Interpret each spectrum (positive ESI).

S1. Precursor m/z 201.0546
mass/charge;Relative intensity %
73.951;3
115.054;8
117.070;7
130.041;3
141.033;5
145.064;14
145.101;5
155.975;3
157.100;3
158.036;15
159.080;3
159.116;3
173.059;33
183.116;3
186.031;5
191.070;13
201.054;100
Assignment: Ion formula C12H9O3+; adduct and structure open. Estimated probability 1.00. Retention time: 3.0 min.
Peaks: 115.054 C9H7+ | 117.070 C9H9+ | 145.064 C10H9O+ | 158.036 C10H6O2+• | 173.059 C11H9O2+ | 186.031 C11H6O3+• | 201.054 C12H9O3+ (precursor)

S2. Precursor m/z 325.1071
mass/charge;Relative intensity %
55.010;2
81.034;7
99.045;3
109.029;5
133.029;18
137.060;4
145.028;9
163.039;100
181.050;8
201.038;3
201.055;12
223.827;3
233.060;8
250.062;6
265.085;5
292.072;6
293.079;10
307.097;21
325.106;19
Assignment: Ion formula C19H17O5+; adduct and structure open. Estimated probability 0.99. Retention time: 3.1 min.
Peaks: 81.034 C5H5O+ | 109.029 C6H5O2+ | 133.029 C8H5O2+ | 145.028 C9H5O2+ | 163.039 C9H7O3+ | 181.050 C9H9O4+ | 201.055 C12H9O3+ | 233.060 C16H9O2+ | 265.085 C17H13O3+ | 307.097 C19H15O4+ | 325.106 C19H17O5+ (precursor)

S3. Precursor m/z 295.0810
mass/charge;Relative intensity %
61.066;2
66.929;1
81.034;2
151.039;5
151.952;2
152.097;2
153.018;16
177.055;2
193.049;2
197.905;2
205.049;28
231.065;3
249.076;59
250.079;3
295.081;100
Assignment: Ion C14H15O7+, likely [M+H]+ of C14H14O7; structure open. Class: Benzopyrans. Estimated probability 0.98. Retention time: 3.2 min.
Peaks: 151.039 C8H7O3+ | 153.018 C7H5O4+ | 205.049 C11H9O4+ | 231.065 C13H11O4+ | 249.076 C13H13O5+ | 295.081 C14H15O7+ (precursor)
Ranked candidates for C14H14O7 [M+H]+: 0.15 O=C(O)C(O)CCCc1cc(=O)c2c(O)cc(O)cc2o1 (in silico) | 0.85 something else

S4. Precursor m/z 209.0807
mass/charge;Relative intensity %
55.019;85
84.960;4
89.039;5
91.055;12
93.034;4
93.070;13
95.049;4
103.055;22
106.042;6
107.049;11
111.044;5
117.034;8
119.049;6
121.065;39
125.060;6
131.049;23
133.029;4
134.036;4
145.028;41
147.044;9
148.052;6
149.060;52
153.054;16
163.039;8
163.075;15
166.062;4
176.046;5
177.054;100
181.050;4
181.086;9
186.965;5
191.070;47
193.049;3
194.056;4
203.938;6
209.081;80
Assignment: [M+H]+ of Sinapaldehyde (C11H12O4); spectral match. COc1cc(C=CC=O)cc(OC)c1O. Belongs to Phenols. Retention time: 3.2 min.
Peaks: 55.019 C3H3O+ | 89.039 C7H5+ | 91.055 C7H7+ benzyl/tropylium | 93.070 C7H9+ | 103.055 C8H7+ | 107.049 C7H7O+ | 117.034 C8H5O+ | 119.049 C8H7O+ | 121.065 C8H9O+ | 131.049 C9H7O+ | 145.028 C9H5O2+ | 147.044 C9H7O2+ coumaroyl acylium | 149.060 C9H9O2+ | 153.054 C8H9O3+ | 177.054 C10H9O3+ feruloyl acylium | 191.070 C11H11O3+ | 193.049 C10H9O4+ | 209.081 C11H13O4+ (precursor)

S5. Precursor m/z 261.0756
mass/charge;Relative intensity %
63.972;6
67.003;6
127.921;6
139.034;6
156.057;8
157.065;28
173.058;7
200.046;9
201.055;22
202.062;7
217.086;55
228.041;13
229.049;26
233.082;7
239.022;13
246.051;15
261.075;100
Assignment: Ion C14H13O5+, likely [M+H]+ of C14H12O5; structure open. Estimated probability 0.92. Retention time: 3.2 min.
Peaks: 67.003 H3O4+ | 156.057 C11H8O+• | 157.065 C11H9O+ | 200.046 C12H8O3+• | 201.055 C12H9O3+ | 202.062 C12H10O3+• | 217.086 C13H13O3+ | 261.075 C14H13O5+ (precursor)
Ranked candidates for C14H12O5 [M+H]+: 0.16 COc1cc2cc3c(cc2c(OC)c1O)COC3=O | 0.84 something else

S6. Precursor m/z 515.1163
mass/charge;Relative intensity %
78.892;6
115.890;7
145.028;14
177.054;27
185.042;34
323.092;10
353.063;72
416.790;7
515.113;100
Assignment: Ion C23H24NaO12+, likely [M+Na]+ of C23H24O12; structure open. Estimated probability 0.94. Retention time: 3.2 min.
Peaks: 145.028 C9H5O2+ | 177.054 C10H9O3+ | 185.042 C6H10NaO5+ | 323.092 C19H15O5+ | 353.063 C17H14NaO7+ | 515.113 C23H24NaO12+ (precursor)

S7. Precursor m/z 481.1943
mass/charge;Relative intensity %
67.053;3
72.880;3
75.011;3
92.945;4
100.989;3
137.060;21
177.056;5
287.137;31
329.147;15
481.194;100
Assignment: Unknown. Retention time: 3.2 min.

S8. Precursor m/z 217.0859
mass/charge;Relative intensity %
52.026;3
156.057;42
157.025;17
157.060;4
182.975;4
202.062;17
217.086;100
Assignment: Ion formula C13H13O3+; adduct and structure open. Estimated probability 1.00. Retention time: 3.2 min.
Peaks: 156.057 C11H8O+• | 202.062 C12H10O3+• | 217.086 C13H13O3+ (precursor)
Ranked candidates for C13H12O3 [M+H]+: 0.14 COc1ccc2ccccc(=O)c2c1OC (in silico) | 0.86 something else

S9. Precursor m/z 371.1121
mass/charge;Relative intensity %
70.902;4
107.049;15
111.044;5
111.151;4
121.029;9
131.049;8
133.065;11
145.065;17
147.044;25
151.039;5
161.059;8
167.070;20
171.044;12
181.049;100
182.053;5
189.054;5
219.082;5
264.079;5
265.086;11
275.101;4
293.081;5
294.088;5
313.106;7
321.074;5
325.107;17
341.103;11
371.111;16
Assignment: Ion C20H19O7+, likely [M+H]+ of C20H18O7; structure open. Estimated probability 0.73. Retention time: 3.2 min.
Peaks: 107.049 C7H7O+ | 111.044 C6H7O2+ | 121.029 C7H5O2+ | 131.049 C9H7O+ | 133.065 C9H9O+ | 145.065 C10H9O+ | 147.044 C9H7O2+ | 151.039 C8H7O3+ | 161.059 C10H9O2+ | 167.070 C9H11O3+ | 171.044 C11H7O2+ | 181.049 C9H9O4+ | 189.054 C11H9O3+ | 265.086 C17H13O3+ | 293.081 C18H13O4+ | 325.107 C19H17O5+ | 341.103 C19H17O6+ | 371.111 C20H19O7+ (precursor)

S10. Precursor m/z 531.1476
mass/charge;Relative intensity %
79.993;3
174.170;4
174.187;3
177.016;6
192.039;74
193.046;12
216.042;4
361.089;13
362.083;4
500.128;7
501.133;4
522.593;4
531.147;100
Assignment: Ion C24H28NaO12+, likely [M+Na]+ of C24H28O12; structure open. Estimated probability 0.97. Retention time: 3.3 min.
Peaks: 177.016 C7H6NaO4+ | 192.039 C8H9NaO4+• | 193.046 C8H10NaO4+ | 361.089 C16H18NaO8+ | 531.147 C24H28NaO12+ (precursor)
Ranked candidates for C24H28O12 [M+Na]+: 0.16 COc1cc(C=CC(=O)OCC2OC(Oc3c(OC)cc(O)cc3OC)C(O)C(O)C2O)ccc1O (in silico) | 0.84 something else

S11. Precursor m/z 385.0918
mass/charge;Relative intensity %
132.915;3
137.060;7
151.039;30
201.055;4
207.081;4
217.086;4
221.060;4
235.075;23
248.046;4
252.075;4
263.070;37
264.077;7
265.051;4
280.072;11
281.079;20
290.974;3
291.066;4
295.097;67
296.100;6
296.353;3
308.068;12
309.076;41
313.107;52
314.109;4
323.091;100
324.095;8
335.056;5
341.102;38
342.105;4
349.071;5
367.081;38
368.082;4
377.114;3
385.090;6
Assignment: Ion C20H17O8+, likely [M+H]+ of C20H16O8; structure open. Estimated probability 0.76. Retention time: 3.4 min.
Peaks: 137.060 C8H9O2+ | 151.039 C8H7O3+ | 221.060 C15H9O2+ | 235.075 C16H11O2+ | 263.070 C17H11O3+ | 295.097 C18H15O4+ | 308.068 C18H12O5+• | 309.076 C18H13O5+ | 313.107 C18H17O5+ | 323.091 C19H15O5+ | 335.056 C19H11O6+ | 341.102 C19H17O6+ | 349.071 C20H13O6+ | 367.081 C20H15O7+ | 385.090 C20H17O8+ (precursor)
Ranked candidates for C20H16O8 [M+H]+: 0.13 COc1cc(-c2oc3c(OC)cc(C=CC(=O)O)cc3c2C(=O)O)ccc1O | 0.87 something else

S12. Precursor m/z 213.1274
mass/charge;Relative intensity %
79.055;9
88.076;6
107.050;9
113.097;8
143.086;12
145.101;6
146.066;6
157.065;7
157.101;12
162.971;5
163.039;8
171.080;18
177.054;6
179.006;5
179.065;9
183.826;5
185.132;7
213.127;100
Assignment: Ion formula C15H17O+; adduct and structure open. Estimated probability 0.98. Retention time: 3.5 min.
Peaks: 79.055 C6H7+ | 107.050 C7H7O+ | 113.097 C7H13O+ | 143.086 C11H11+ | 145.101 C11H13+ | 157.065 C11H9O+ | 157.101 C12H13+ | 171.080 C12H11O+ | 185.132 C14H17+ | 213.127 C15H17O+ (precursor)

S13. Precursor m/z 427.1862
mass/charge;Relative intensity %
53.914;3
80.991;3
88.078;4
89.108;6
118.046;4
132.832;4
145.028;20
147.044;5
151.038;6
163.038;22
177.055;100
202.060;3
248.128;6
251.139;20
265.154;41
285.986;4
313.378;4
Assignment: Ion C23H27N2O6+, likely [M+H]+ of C23H26N2O6; structure open. Class: Phenols. Estimated probability 0.98. Retention time: 3.5 min.
Peaks: 89.108 C4H13N2+ | 145.028 C9H5O2+ | 147.044 C9H7O2+ | 163.038 C9H7O3+ | 177.055 C10H9O3+ | 248.128 C14H18NO3+ | 251.139 C13H19N2O3+ | 265.154 C14H21N2O3+
Ranked candidates for C23H26N2O6 [M+H]+: 0.20 COc1cc(C=CC(=O)NCCCCNC(=O)C=Cc2ccc(O)c(O)c2)ccc1O (in silico) | 0.80 something else

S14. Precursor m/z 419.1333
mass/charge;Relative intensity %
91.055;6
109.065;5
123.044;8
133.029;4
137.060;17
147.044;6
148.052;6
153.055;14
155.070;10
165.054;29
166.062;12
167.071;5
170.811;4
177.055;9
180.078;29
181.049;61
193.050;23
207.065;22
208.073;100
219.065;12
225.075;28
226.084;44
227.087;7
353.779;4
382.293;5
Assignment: Ion C21H23O9+, likely [M+H]+ of C21H22O9; structure open. Class: Organooxygen compounds. Estimated probability 0.98. Retention time: 3.5 min.
Peaks: 91.055 C7H7+ | 109.065 C7H9O+ | 123.044 C7H7O2+ | 133.029 C8H5O2+ | 137.060 C8H9O2+ | 147.044 C9H7O2+ | 153.055 C8H9O3+ | 155.070 C8H11O3+ | 165.054 C9H9O3+ | 166.062 C9H10O3+• | 167.071 C9H11O3+ | 177.055 C10H9O3+ | 180.078 C10H12O3+• | 181.049 C9H9O4+ | 193.050 C10H9O4+ | 207.065 C11H11O4+ | 208.073 C11H12O4+• | 219.065 C12H11O4+ | 226.084 C11H14O5+•
Ranked candidates for C21H22O9 [M+H]+: 0.15 COc1cc(C=CC(=O)O)ccc1OC(CO)C(=O)c1cc(OC)c(O)c(OC)c1 (in silico) | 0.85 something else

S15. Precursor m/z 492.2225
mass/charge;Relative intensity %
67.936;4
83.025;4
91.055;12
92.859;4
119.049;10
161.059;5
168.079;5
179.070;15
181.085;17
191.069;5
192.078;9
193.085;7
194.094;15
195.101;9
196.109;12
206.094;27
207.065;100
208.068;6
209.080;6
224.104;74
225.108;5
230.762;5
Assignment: Ion C25H34NO9+, likely [M+NH4]+ of C25H30O9; structure open. Estimated probability 0.98. Retention time: 3.5 min.
Peaks: 91.055 C7H7+ | 119.049 C8H7O+ | 179.070 C10H11O3+ | 181.085 C10H13O3+ | 193.085 C11H13O3+ | 194.094 C11H14O3+• | 195.101 C11H15O3+ | 196.109 C11H16O3+• | 206.094 C12H14O3+• | 207.065 C11H11O4+ | 209.080 C11H13O4+ | 224.104 C12H16O4+•
Ranked candidates for C25H30O9 [M+NH4]+: 0.19 COc1cc(C(OC(C)=O)C(C)Oc2c(OC)cc(C=CC=O)cc2OC)cc(OC)c1OC (in silico) | 0.81 something else

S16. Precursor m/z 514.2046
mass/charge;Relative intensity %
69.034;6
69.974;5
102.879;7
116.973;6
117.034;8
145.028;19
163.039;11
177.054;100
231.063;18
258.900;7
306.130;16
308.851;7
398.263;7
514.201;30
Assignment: Ion formula C25H33NNaO9+; adduct and structure open. This ion alone may not settle the call. Estimated probability 0.97. Retention time: 3.5 min.
Peaks: 69.034 C4H5O+ | 117.034 C8H5O+ | 145.028 C9H5O2+ | 163.039 C9H7O3+ | 177.054 C10H9O3+ | 231.063 C11H12NaO4+ | 514.201 C25H33NNaO9+ (precursor)

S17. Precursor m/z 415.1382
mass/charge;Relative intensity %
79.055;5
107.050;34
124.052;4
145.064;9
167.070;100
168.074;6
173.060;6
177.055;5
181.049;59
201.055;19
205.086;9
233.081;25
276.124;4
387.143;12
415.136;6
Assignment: Ion formula C22H23O8+; adduct and structure open. Estimated probability 0.99. Retention time: 3.5 min.
Peaks: 79.055 C6H7+ | 107.050 C7H7O+ | 145.064 C10H9O+ | 167.070 C9H11O3+ | 173.060 C11H9O2+ | 177.055 C10H9O3+ | 181.049 C9H9O4+ | 201.055 C12H9O3+ | 205.086 C12H13O3+ | 233.081 C13H13O4+ | 415.136 C22H23O8+ (precursor)
Ranked candidates: 0.19 COc1cc(C=C(C=O)C(C=O)=Cc2cc(OC)c(O)c(OC)c2)cc(OC)c1O as [M+H]+ | 0.07 C=C(C(=O)c1cc(OC)c(O)c(OC)c1)C(CO)C(=O)c1cc(OC)c(O)c(OC)c1 as [M+H-H2O]+ | 0.04 COc1cc(C2OC(=O)C3C(c4cc(OC)c(O)c(OC)c4)OCC23)cc(OC)c1O as [M+H-H2O]+ (in silico) | 0.70 something else

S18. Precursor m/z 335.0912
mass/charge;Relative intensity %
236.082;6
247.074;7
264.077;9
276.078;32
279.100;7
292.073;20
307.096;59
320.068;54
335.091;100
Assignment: Ion formula C20H15O5+; adduct and structure open. Estimated probability 1.00. Retention time: 3.6 min.
Peaks: 276.078 C18H12O3+• | 292.073 C18H12O4+• | 307.096 C19H15O4+ | 320.068 C19H12O5+• | 335.091 C20H15O5+ (precursor)

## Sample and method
Mass spectrometer: Q Exactive
Run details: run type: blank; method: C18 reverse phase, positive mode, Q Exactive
Study: ONR Primary - Stool and Plasma
